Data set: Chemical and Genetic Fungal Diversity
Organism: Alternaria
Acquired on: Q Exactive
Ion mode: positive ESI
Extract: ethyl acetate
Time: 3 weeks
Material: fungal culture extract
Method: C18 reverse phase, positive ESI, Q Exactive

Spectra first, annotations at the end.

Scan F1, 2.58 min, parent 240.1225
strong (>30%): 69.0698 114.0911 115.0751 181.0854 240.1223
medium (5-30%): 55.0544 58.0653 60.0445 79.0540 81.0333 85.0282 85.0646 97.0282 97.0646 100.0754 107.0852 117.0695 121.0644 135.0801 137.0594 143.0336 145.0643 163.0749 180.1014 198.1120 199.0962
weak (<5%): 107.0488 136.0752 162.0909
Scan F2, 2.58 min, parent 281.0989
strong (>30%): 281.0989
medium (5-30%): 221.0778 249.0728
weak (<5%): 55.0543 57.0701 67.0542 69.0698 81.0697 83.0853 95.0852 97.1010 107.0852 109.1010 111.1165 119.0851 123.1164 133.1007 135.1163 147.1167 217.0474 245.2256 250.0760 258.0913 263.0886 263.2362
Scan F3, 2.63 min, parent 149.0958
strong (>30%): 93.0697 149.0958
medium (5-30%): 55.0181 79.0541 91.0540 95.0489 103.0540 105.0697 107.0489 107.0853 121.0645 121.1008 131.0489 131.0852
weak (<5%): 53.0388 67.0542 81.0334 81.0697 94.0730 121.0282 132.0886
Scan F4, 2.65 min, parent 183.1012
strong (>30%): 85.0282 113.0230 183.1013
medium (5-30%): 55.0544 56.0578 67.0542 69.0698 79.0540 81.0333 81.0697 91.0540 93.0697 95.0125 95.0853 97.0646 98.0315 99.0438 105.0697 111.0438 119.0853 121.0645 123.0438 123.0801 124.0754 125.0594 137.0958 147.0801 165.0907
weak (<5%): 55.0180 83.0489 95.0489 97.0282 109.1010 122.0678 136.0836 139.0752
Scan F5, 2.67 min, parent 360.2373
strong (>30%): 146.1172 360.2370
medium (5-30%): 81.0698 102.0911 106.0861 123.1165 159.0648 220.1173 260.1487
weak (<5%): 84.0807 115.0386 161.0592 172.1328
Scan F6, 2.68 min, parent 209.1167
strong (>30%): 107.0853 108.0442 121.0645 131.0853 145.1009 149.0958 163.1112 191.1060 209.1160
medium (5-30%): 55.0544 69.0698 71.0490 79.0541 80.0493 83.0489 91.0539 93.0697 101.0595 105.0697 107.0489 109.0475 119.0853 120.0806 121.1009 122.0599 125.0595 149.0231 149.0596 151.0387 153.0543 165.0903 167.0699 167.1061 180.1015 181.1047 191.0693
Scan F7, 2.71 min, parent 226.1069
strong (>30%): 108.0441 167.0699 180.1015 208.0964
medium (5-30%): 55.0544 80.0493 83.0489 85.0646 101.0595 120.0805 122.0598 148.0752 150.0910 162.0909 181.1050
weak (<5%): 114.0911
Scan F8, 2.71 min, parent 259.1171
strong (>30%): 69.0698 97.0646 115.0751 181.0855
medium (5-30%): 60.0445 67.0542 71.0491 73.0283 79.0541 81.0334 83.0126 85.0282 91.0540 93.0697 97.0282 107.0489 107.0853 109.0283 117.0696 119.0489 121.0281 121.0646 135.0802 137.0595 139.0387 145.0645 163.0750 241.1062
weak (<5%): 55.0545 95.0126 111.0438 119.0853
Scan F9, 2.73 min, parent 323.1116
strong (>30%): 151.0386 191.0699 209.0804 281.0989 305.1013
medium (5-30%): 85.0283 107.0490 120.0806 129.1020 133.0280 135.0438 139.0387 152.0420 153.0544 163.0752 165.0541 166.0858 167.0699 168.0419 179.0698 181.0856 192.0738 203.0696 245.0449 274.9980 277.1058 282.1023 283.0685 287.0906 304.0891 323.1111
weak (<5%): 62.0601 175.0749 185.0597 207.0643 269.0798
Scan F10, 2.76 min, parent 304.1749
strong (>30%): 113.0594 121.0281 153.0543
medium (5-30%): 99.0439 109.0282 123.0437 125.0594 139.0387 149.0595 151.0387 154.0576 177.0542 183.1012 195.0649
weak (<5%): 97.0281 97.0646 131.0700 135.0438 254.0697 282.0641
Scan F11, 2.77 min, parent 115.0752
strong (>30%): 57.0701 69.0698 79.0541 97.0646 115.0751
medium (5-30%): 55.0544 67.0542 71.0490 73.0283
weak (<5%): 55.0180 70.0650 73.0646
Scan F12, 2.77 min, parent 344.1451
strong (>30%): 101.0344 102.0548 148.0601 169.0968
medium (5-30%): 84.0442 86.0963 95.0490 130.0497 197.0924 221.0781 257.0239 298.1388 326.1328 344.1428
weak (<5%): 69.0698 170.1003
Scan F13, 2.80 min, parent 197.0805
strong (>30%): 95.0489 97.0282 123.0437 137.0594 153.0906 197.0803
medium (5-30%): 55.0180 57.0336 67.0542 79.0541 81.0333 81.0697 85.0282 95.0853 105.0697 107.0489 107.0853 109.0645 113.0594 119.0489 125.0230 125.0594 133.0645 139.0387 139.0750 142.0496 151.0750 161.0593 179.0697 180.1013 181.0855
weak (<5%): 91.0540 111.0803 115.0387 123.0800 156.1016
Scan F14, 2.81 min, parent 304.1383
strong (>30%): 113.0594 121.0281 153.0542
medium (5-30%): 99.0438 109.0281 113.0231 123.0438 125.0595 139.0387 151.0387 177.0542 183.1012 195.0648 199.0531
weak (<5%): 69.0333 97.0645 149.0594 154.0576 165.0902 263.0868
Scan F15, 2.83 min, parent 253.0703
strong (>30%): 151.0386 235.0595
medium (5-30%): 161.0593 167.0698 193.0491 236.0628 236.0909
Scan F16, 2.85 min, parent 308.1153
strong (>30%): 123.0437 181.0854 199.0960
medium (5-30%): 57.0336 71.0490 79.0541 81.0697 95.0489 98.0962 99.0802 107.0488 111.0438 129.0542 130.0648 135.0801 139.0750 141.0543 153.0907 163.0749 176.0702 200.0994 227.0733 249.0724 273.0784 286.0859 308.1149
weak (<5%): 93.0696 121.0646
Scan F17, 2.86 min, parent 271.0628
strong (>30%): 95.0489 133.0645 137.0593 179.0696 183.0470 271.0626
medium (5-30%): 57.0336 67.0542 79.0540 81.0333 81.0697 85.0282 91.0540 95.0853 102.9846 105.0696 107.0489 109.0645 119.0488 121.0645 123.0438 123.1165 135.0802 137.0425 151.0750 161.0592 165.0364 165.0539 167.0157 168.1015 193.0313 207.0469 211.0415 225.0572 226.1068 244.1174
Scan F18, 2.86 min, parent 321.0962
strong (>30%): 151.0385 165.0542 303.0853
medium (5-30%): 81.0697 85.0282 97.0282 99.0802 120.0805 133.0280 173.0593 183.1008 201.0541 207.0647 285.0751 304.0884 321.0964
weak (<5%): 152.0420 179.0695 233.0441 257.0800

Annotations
F1 (240.1225): Likely formula C12H17NO4 ([M+H]+, ion C12H18NO4+). Confidence 0.75.
F2 (281.0989): Likely formula C12H18O6 ([M+Na]+, ion C12H18NaO6+).
F3 (149.0958): The ion is C10H13O+.
F4 (183.1012): Main product ions: 119.0853 C9H11+, 113.0230 C5H5O3+, 85.0282 C4H5O2+. The ion is C10H15O3+. Confidence 1.00.
F5 (360.2373): Likely formula C18H33NO6 ([M+H]+, ion C18H34NO6+).
Structure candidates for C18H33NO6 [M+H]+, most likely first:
- COC(=O)CCC(=O)OC1CC(C)(C)N(OCC(C)(C)O)C(C)(C)C1 (4%)
- CC(C)(O)CON1C(C)(C)CC(OC(=O)CCCC(=O)O)CC1(C)C (3%)
- CC1(C)CC(O)CC(C)(C)N1CCOCCOC(=O)CCCC(=O)O (in silico) (3%)
- not listed (90%)
F6 (209.1167): The ion is best explained as C12H17O3+.
F7 (226.1069): Likely formula C11H15NO4 ([M+H]+, ion C11H16NO4+). Confidence 0.98.
Structure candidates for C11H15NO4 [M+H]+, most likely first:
- 5-[2-formyl-5-(hydroxymethyl)pyrrol-1-yl]pentanoic acid, O=Cc1ccc(CO)n1CCCCC(=O)O (in silico) (11%)
- not listed (89%)
F8 (259.1171): Fragments: 115.0751 C6H11O2+, 97.0646 C6H9O+, 69.0698 C5H9+. Likely formula C12H18O6 ([M+H]+, ion C12H19O6+). Confidence 0.93.
F9 (323.1116): Main product ions: 305.1013 C16H17O6+, 209.0804 C11H13O4+, 191.0699 C11H11O3+, 151.0386 C8H7O3+. Level 4: C16H18O7 | [M+H]+.
F10 (304.1749): Likely formula C14H22O6 ([M+NH4]+, ion C14H26NO6+).
F11 (115.0752): The ion is C6H11O2+. May be an in-source fragment of F8.
F12 (344.1451): Likely formula C14H21N3O7 ([M+H]+, ion C14H22N3O7+). Likely class: Carboxylic acids and derivatives.
F13 (197.0805): The ion is C10H13O4+. Confidence 1.00.
F14 (304.1383): Fragments: 183.1012 C10H15O3+, 153.0542 C8H9O3+, 121.0281 C7H5O2+, 113.0594 C6H9O2+. Likely formula C13H18O7 ([M+NH4]+, ion C13H22NO7+). Confidence 0.97.
F15 (253.0703): Likely formula C12H12O6 ([M+H]+, ion C12H13O6+).
Structure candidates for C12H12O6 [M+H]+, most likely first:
- Cc1cc(O)cc2c1C(=O)CC(O)(CC(=O)O)O2 (in silico) (10%)
- 5-(2,4-dihydroxy-6-methylphenyl)-3,5-dioxopentanoic acid, Cc1cc(O)cc(O)c1C(=O)CC(=O)CC(=O)O (6%)
- CC1(O)CC(=O)c2c(CC(=O)O)cc(O)cc2O1 (in silico) (6%)
- not listed (78%)
F16 (308.1153): Fragments: 199.0960 C10H15O4+, 181.0854 C10H13O3+, 123.0437 C7H7O2+. Likely formula C12H18O6S ([M+NH4]+, ion C12H22NO6S+). Confidence 0.99.
F17 (271.0628): The ion is C12H15O5S+.
F18 (321.0962): Tentative composition C16H17O7+. Confidence 0.88.
